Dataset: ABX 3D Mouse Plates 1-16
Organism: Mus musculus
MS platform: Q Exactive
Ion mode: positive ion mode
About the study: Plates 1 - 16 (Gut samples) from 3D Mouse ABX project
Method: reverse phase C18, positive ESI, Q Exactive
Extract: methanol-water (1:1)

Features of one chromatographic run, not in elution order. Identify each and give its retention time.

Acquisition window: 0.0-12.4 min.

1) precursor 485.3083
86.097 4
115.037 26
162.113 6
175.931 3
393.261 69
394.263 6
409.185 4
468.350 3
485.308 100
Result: Main product ions: 393.261 C21H38NaO5+, 115.037 C3H8NaO3+. The ion is C24H46NaO8+. Elutes at 5.2 min.

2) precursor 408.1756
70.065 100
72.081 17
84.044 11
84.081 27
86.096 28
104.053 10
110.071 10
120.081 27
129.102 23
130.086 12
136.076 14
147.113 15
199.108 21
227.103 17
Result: Peaks explained: 86.096 C5H12N+, 70.065 C4H8N+. C19H26N3O7+; most likely C19H25N3O7 as [M+H]+. No structure assigned. Elutes at 0.6 min.
Chance of each structure for C19H25N3O7 [M+H]+: Glu-Tyr-Pro, NC(CCC(=O)O)C(=O)NC(Cc1ccc(O)cc1)C(=O)N1CCCC1C(=O)O, p=13% | Pro-Glu-Tyr, O=C(O)CCC(NC(=O)C1CCCN1)C(=O)NC(Cc1ccc(O)cc1)C(=O)O, p=4% | none of these, p=83%

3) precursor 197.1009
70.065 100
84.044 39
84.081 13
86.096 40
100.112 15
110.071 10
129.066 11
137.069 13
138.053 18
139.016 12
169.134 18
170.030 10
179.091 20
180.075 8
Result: Fragment formulas: 86.096 C5H12N+, 70.065 C4H8N+. C6H14N4NaO2+; most likely C6H14N4O2 as [M+Na]+. No structure assigned. Elutes at 0.3 min.
Chance of each structure for C6H14N4O2 [M+Na]+: Arginine, NC(N)=NCCCC(N)C(=O)O, p=43% | none of these, p=57%

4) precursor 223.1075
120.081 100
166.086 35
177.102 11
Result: Fragment formulas: 177.102 C10H13N2O+, 166.086 C9H12NO2+, 120.081 C8H10N+. The ion is C11H15N2O3+. Likely class: Carboxylic acids and derivatives. Elutes at 0.7 min.

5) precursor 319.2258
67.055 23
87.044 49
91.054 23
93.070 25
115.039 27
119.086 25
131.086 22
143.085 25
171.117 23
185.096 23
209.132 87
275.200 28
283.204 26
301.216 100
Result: Fragment formulas: 301.216 C20H29O2+, 275.200 C18H27O2+, 87.044 C4H7O2+. The ion is C20H31O3+. Elutes at 4.3 min.
